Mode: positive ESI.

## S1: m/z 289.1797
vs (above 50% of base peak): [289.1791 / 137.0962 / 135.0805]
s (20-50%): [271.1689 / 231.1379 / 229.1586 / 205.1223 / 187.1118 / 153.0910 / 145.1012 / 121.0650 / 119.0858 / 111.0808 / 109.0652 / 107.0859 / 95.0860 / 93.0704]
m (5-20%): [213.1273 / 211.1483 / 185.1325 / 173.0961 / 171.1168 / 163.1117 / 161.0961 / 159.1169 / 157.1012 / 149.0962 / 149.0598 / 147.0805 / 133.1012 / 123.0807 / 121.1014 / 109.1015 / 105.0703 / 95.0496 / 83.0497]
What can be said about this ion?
The ion is C18H25O3+. Estimated probability 1.00. Eluted at 493 s.
Peak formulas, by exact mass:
  289.1791: C18H25O3+ (precursor)
  271.1689: C18H23O2+ (loss of H2O)
  231.1379: C15H19O2+ (loss of C3H6O)
  229.1586: C16H21O+ (loss of C2H4O2)
  213.1273: C15H17O+ (loss of C3H8O2)
  211.1483: C16H19+ (loss of C2H6O3)
  205.1223: C13H17O2+ (loss of C5H8O)
  187.1118: C13H15O+ (loss of C5H10O2)
  185.1325: C14H17+ (loss of C4H8O3)
  173.0961: C12H13O+ (loss of C6H12O2)
  171.1168: C13H15+ (loss of C5H10O3)
  163.1117: C11H15O+ (loss of C7H10O2)
  161.0961: C11H13O+ (loss of C7H12O2)
  159.1169: C12H15+ (loss of C6H10O3)
  157.1012: C12H13+ (loss of C6H12O3)
  153.0910: C9H13O2+ (loss of C9H12O)
  149.0598: C9H9O2+ (loss of C9H16O)
  147.0805: C10H11O+ (loss of C8H14O2)
  137.0962: C9H13O+ (loss of C9H12O2)
  121.0650: C8H9O+ (loss of C10H16O2)
  119.0858: C9H11+ (loss of C9H14O3)
  111.0808: C7H11O+ (loss of C11H14O2)
  109.1015: C8H13+ (loss of C10H12O3)
  109.0652: C7H9O+ (loss of C11H16O2)
  107.0859: C8H11+ (loss of C10H14O3)
  105.0703: C8H9+ (loss of C10H16O3)
  95.0860: C7H11+ (loss of C11H14O3)
  95.0496: C6H7O+ (loss of C12H18O2)
  93.0704: C7H9+ (loss of C11H16O3)
  83.0497: C5H7O+

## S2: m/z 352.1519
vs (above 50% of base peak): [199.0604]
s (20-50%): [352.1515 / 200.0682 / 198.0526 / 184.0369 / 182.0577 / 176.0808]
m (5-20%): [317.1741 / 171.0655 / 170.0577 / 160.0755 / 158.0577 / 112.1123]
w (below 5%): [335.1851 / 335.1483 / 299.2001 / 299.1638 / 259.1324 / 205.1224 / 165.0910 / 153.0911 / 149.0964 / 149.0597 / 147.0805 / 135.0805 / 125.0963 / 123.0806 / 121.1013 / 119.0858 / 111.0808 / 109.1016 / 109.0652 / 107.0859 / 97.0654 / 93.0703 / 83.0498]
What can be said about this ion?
C19H23NNaO4+; most likely C19H23NO4 as [M+Na]+. No structure assigned. Estimated probability 0.96. Eluted at 494 s.
Peak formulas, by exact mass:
  352.1515: C19H23NNaO4+ (precursor)
  200.0682: C10H11NNaO2+ (loss of C9H12O2)
  199.0604: C10H10NNaO2+•
  198.0526: C10H9NNaO2+ (loss of C9H14O2)
  184.0369: C9H7NNaO2+ (loss of C10H16O2)
  182.0577: C10H9NNaO+ (loss of C9H14O3)
  171.0655: C8H11O4+ (loss of C11H12NNa)
  170.0577: C9H9NNaO+ (loss of C10H14O3)
  160.0755: C10H10NO+ (loss of C9H13NaO3)
  158.0577: C8H9NNaO+ (loss of C11H14O3)
  112.1123: C7H14N+
  111.0808: C7H11O+
  107.0859: C8H11+

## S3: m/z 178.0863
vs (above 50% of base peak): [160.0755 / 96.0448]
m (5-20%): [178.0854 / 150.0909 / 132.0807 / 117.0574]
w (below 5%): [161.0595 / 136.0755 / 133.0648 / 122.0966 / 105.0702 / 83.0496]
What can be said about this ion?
The ion is C10H12NO2+. Estimated probability 0.99. Eluted at 494 s.
Peak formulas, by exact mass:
  178.0854: C10H12NO2+ (precursor)
  160.0755: C10H10NO+ (loss of H2O)
  150.0909: C9H12NO+ (loss of CO)
  132.0807: C9H10N+ (loss of CH2O2)
  96.0448: C5H6NO+ (loss of C5H6O)

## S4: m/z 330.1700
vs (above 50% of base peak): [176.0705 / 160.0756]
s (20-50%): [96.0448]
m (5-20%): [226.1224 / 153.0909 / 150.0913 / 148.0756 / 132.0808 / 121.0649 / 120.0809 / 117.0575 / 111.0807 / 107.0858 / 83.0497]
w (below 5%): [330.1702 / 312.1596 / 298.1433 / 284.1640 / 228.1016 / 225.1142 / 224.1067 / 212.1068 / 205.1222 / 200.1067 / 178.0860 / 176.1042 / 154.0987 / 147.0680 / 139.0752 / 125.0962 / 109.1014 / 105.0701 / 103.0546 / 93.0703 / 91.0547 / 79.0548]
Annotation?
C19H24NO4+; most likely C19H23NO4 as [M+H]+. No structure assigned. Estimated probability 0.89. Eluted at 495 s.
Peak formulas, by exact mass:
  330.1702: C19H24NO4+ (precursor)
  226.1224: C15H16NO+ (loss of C4H8O3)
  224.1067: C15H14NO+ (loss of C4H10O3)
  205.1222: C13H17O2+ (loss of C6H7NO2)
  176.0705: C10H10NO2+ (loss of C9H14O2)
  160.0756: C10H10NO+ (loss of C9H14O3)
  153.0909: C9H13O2+ (loss of C10H11NO2)
  150.0913: C9H12NO+ (loss of C10H12O3)
  148.0756: C9H10NO+ (loss of C10H14O3)
  132.0808: C9H10N+ (loss of C10H14O4)
  121.0649: C8H9O+
  120.0809: C8H10N+
  111.0807: C7H11O+
  107.0858: C8H11+
  96.0448: C5H6NO+
  93.0703: C7H9+
  83.0497: C5H7O+

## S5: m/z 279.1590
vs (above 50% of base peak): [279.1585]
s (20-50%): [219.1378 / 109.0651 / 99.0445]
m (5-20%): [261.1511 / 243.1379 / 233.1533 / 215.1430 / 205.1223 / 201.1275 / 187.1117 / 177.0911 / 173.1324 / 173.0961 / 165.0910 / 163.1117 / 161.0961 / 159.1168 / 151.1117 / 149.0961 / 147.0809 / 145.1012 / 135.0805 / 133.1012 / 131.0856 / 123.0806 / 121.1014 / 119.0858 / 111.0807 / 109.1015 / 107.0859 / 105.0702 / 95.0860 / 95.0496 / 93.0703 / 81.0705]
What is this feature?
Level 3: related to the [M+H-H2O]+ ion of artemisinin, CC1CCC2C(C)C(=O)OC3OC4(C)CCC1C32OO4, with +CH2 (+14.0157 Da). That gives C16H23O4+. The link is tentative. Eluted at 493 s.
Peak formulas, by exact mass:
  279.1585: C16H23O4+ (precursor)
  243.1379: C16H19O2+ (loss of 2 H2O)
  233.1533: C15H21O2+ (loss of CH2O2)
  219.1378: C14H19O2+ (loss of C2H4O2)
  215.1430: C15H19O+ (loss of CH2O2 + H2O)
  205.1223: C13H17O2+ (loss of C3H6O2)
  201.1275: C14H17O+ (loss of C2H6O3)
  187.1117: C13H15O+ (loss of C3H8O3)
  177.0911: C11H13O2+ (loss of C5H10O2)
  173.1324: C13H17+ (loss of C3H6O4)
  173.0961: C12H13O+ (loss of C4H10O3)
  165.0910: C10H13O2+ (loss of C6H10O2)
  163.1117: C11H15O+ (loss of C5H8O3)
  161.0961: C11H13O+ (loss of C5H10O3)
  159.1168: C12H15+ (loss of C4H8O4)
  147.0809: C10H11O+ (loss of C6H12O3)
  131.0856: C10H11+ (loss of C6H12O4)
  119.0858: C9H11+ (loss of C7H12O4)
  111.0807: C7H11O+ (loss of C9H12O3)
  109.1015: C8H13+ (loss of C8H10O4)
  109.0651: C7H9O+ (loss of C9H14O3)
  107.0859: C8H11+ (loss of C8H12O4)
  105.0702: C8H9+ (loss of C8H14O4)
  95.0860: C7H11+ (loss of C9H12O4)
  95.0496: C6H7O+ (loss of C10H16O3)
  93.0703: C7H9+ (loss of C9H14O4)
  81.0705: C6H9+ (loss of C10H14O4)

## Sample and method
Source given for the study: Bacillariophyta
Mass spectrometer: Q Exactive
Preparation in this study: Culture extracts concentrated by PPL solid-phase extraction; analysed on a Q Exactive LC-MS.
Extract: PPL solid-phase extraction
Dataset: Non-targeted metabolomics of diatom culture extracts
